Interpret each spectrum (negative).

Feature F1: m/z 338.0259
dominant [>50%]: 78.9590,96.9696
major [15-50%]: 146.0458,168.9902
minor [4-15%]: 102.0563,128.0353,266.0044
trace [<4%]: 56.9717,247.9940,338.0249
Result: Ion C8H14NNaO10P-, likely [M+Na-2H]- of C8H16NO10P; structure open. Another ion of the same compound would help confirm this. RT 526 s. Collision energy 57.
Annotated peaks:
338.0249 C8H14NNaO10P- precursor
266.0044 C5H10NNaO8P- (C3H4O2 lost)
146.0458 C5H8NO4-
128.0353 C5H6NO3-
102.0563 C4H8NO2-
96.9696 H2O4P-
78.9590 O3P-

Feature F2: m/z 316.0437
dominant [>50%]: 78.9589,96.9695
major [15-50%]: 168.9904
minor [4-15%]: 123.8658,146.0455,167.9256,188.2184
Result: Ion C8H15NO10P-, likely [M-H]- of C8H16NO10P; structure open. RT 529 s. Collision energy 57.
Annotated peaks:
168.9904 C3H6O6P-
146.0455 C5H8NO4-
96.9695 H2O4P-
78.9589 O3P-

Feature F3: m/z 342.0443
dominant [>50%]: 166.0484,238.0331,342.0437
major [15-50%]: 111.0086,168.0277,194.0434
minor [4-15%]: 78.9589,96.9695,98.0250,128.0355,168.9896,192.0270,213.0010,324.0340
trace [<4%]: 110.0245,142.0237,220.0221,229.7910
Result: Ion C11H13NNaO10-, likely [M+Na-2H]- of C11H15NO10; structure open. Class: Carboxylic acids and derivatives. Another ion of the same compound would help confirm this. RT 519 s. Collision energy 57.
Annotated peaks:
342.0437 C11H13NNaO10- precursor
324.0340 C11H11NNaO9- (H2O lost)
238.0331 C8H9NNaO6-
213.0010 C6H6NaO7-
194.0434 C7H9NNaO4-
192.0270 C7H7NNaO4-
168.0277 C5H7NNaO4-
166.0484 C6H9NNaO3-
128.0355 C5H6NO3-
111.0086 C5H3O3-
98.0250 C4H4NO2-

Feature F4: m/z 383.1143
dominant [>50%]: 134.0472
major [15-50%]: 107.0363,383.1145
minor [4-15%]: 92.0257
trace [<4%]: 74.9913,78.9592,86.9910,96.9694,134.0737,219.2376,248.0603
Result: Neutral formula C14H20N6O5S ([M-H]-); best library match S-adenosylhomocysteine, SMILES Nc1ncnc2c1ncn2C1OC(CSCCC(N)C(=O)O)C(O)C1O. (Nucleosides, nucleotides, and analogues > 5-deoxyribonucleosides). RT 525 s. Collision energy 57.
Annotated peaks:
383.1145 C14H19N6O5S- precursor
134.0472 C5H4N5- deprotonated adenine
107.0363 C4H3N4-
92.0257 C4H2N3-
86.9910 C3H3OS-
74.9913 C2H3OS-

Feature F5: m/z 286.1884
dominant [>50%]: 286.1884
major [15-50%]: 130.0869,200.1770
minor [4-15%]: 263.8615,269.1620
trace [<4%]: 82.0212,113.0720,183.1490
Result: Ion C12H24N5O3-, likely [M-H]- of C12H25N5O3; structure open. Class: Carboxylic acids and derivatives. RT 521 s. Collision energy 57.
Candidates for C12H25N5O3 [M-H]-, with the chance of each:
Arginylleucine, CC(C)CC(NC(=O)C(N)CCCNC(=N)N)C(=O)O 28%
CCC(C)C(NC(=O)C(N)CCCN=C(N)N)C(=O)O 14%
not listed 58%
Annotated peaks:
286.1884 C12H24N5O3- precursor
269.1620 C12H21N4O3- (NH3 lost)
200.1770 C10H22N3O- (C2H2N2O2 lost)
130.0869 C6H12NO2-
113.0720 C5H9N2O-

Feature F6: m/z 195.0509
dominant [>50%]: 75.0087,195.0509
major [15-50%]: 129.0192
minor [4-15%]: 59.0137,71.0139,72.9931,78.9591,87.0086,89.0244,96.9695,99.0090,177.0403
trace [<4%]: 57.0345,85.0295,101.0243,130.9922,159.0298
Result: [M-H]- of C6H12O7. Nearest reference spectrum Gluconic acid, O=C(O)C(O)C(O)C(O)C(O)CO; the fit is partial, so an isomer is as likely. (Organooxygen compounds). RT 518 s. Collision energy 57.
Annotated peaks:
195.0509 C6H11O7- precursor
177.0403 C6H9O6- (H2O lost)
159.0298 C6H7O5- (2 H2O lost)
129.0192 C5H5O4- (CH6O3 lost)
99.0090 C4H3O3- (C2H8O4 lost)
89.0244 C3H5O3-
87.0086 C3H3O3-
85.0295 C4H5O2-
75.0087 C2H3O3-
72.9931 C2HO3-
71.0139 C3H3O2-
59.0137 C2H3O2-
57.0345 C3H5O-

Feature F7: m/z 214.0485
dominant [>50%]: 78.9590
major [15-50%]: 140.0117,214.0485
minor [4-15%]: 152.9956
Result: Ion formula C5H13NO6P-; adduct and structure open. Class: Glycerophospholipids. RT 531 s. Collision energy 57.
Annotated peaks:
214.0485 C5H13NO6P- precursor
152.9956 C3H6O5P- (C2H7NO lost)
140.0117 C2H7NO4P- (C3H6O2 lost)
78.9590 O3P-

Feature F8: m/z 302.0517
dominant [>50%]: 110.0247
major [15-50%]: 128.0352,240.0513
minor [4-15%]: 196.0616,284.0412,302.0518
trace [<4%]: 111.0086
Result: Ion formula C11H12NO9-; adduct and structure open. Class: Carboxylic acids and derivatives. RT 523 s. Collision energy 57.
Annotated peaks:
302.0518 C11H12NO9- precursor
284.0412 C11H10NO8- (H2O lost)
240.0513 C10H10NO6- (CH2O3 lost)
196.0616 C9H10NO4-
128.0352 C5H6NO3-
110.0247 C5H4NO2-

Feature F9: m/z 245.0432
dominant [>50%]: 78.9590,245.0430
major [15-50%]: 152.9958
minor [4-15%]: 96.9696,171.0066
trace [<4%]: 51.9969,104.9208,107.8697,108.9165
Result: Ion formula C6H14O8P-; adduct and structure open. RT 519 s. Collision energy 57.
Annotated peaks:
245.0430 C6H14O8P- precursor
171.0066 C3H8O6P- (C3H6O2 lost)
152.9958 C3H6O5P- (C3H8O3 lost)
96.9696 H2O4P-
78.9590 O3P-

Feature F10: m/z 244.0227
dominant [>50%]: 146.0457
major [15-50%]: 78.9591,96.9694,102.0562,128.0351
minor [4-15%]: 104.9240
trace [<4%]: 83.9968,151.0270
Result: Tentative composition C5H11NO8P-. Class: Carboxylic acids and derivatives. RT 526 s. Collision energy 57.
Annotated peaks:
146.0457 C5H8NO4- (H3PO4 lost)
128.0351 C5H6NO3-
102.0562 C4H8NO2-
96.9694 H2O4P-
78.9591 O3P-

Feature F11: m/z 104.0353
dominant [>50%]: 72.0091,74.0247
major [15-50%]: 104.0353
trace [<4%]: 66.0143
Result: Ion C3H6NO3-, likely [M-H]- of C3H7NO3; structure open. RT 518 s. Collision energy 57.
Candidates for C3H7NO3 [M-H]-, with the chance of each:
SERINE, NC(CO)C(=O)O 44%
2,3-dihydroxypropanamide, NC(=O)C(O)CO 11%
not listed 45%
Annotated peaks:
104.0353 C3H6NO3- precursor
74.0247 C2H4NO2- (CH2O lost)
72.0091 C2H2NO2- (CH4O lost)

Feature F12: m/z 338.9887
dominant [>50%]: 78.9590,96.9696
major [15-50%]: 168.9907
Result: Ion formula C6H13O12P2-; adduct and structure open. RT 529 s. Collision energy 57.
Annotated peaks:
168.9907 C3H6O6P-
96.9696 H2O4P-
78.9590 O3P-

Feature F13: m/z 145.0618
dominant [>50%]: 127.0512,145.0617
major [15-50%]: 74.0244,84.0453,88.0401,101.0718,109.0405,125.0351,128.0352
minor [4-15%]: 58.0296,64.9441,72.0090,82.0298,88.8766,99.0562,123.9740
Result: C5H10N2O3, seen as [M-H]-. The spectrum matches Glutamine, C(N)(CCC(=N)O)C(=O)O (MSI level 2). Could also be Ala-gly (CC(N)C(=O)NCC(=O)O). Compound class: Organic acids and derivatives > Carboxylic acids and derivatives. RT 518 s. Collision energy 57.
Annotated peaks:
145.0617 C5H9N2O3- precursor
128.0352 C5H6NO3- (NH3 lost)
127.0512 C5H7N2O2- (H2O lost)
109.0405 C5H5N2O- (2 H2O lost)
101.0718 C4H9N2O- (CO2 lost)
84.0453 C4H6NO- (CH3NO2 lost)
74.0244 C2H4NO2- (C3H5NO lost)
72.0090 C2H2NO2- (C3H7NO lost)
58.0296 C2H4NO- (C3H5NO2 lost)

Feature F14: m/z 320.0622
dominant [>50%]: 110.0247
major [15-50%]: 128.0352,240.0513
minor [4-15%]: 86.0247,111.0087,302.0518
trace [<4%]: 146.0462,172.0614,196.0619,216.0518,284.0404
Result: Ion formula C11H14NO10-; adduct and structure open. Class: Carboxylic acids and derivatives. RT 520 s. Collision energy 57.
Annotated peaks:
302.0518 C11H12NO9- (H2O lost)
240.0513 C10H10NO6- (CH4O4 lost)
128.0352 C5H6NO3-
111.0087 C5H3O3-
110.0247 C5H4NO2-
86.0247 C3H4NO2-

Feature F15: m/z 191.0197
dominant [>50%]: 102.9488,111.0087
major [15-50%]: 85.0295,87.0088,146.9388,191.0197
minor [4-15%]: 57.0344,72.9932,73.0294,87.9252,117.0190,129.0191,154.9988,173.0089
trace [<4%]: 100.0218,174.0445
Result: Ion C6H7O7-, likely [M-H]- of C6H8O7; structure open. Class: Carboxylic acids and derivatives. RT 531 s. Collision energy 57.
Candidates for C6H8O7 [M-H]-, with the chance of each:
Citric acid, O=C(O)CC(O)(CC(=O)O)C(=O)O 28%
Isocitric acid, O=C(O)CC(C(=O)O)C(O)C(=O)O 14%
2-(dioxiran-3-ylmethyl)-2-hydroxybutanedioic acid, O=C(O)CC(O)(CC1OO1)C(=O)O 3%
not listed 55%
Annotated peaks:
191.0197 C6H7O7- precursor
173.0089 C6H5O6- (H2O lost)
129.0191 C5H5O4- (CH2O3 lost)
117.0190 C4H5O4- (C2H2O3 lost)
111.0087 C5H3O3- (CH4O4 lost)
87.0088 C3H3O3-
85.0295 C4H5O2-
73.0294 C3H5O2-
72.9932 C2HO3-
57.0344 C3H5O-

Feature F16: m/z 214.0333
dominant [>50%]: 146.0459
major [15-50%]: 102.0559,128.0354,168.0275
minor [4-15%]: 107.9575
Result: Ion formula C6H9NNaO6-; adduct and structure open. Another ion of the same compound would help confirm this. RT 527 s. Collision energy 57.
Annotated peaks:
168.0275 C5H7NNaO4- (CH2O2 lost)
146.0459 C5H8NO4- (CHNaO2 lost)
128.0354 C5H6NO3- (CH3NaO3 lost)
102.0559 C4H8NO2-

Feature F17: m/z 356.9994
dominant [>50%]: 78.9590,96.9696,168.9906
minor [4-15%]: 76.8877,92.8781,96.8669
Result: Ion formula C6H15O13P2-; adduct and structure open. Another ion of the same compound would help confirm this. RT 528 s. Collision energy 57.
Annotated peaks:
168.9906 C3H6O6P-
96.9696 H2O4P-
78.9590 O3P-

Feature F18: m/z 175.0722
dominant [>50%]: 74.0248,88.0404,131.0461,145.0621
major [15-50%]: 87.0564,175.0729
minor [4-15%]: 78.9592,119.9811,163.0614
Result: Ion C6H11N2O4-, likely [M-H]- of C6H12N2O4; structure open. Class: Carboxylic acids and derivatives. RT 530 s. Collision energy 57.
Candidates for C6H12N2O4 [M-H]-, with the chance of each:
H-Thr-Gly-OH, CC(O)C(N)C(=O)NCC(=O)O 43%
H-ser-ala-oh, CC(NC(=O)C(N)CO)C(=O)O 7%
Glycyl-dl-threonine, CC(O)C(NC(=O)CN)C(=O)O 6%
not listed 44%
Annotated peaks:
175.0729 C6H11N2O4- precursor
145.0621 C5H9N2O3- (CH2O lost)
131.0461 C4H7N2O3- (C2H4O lost)
88.0404 C3H6NO2- (C3H5NO2 lost)
87.0564 C3H7N2O- (C3H4O3 lost)
74.0248 C2H4NO2-

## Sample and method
Sample origin: Homo sapiens
Acquired on: Thermo Q Exactive HF hybrid Orbitrap
Study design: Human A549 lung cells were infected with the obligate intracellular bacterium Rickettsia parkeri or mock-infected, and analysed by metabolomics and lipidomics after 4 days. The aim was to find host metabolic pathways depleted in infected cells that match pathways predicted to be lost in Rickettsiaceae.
Material: A549 cells
Treatment: mock infection (DMEM only)
Time: 4 days
Strain: A549
Run details: genotype: Human
Project: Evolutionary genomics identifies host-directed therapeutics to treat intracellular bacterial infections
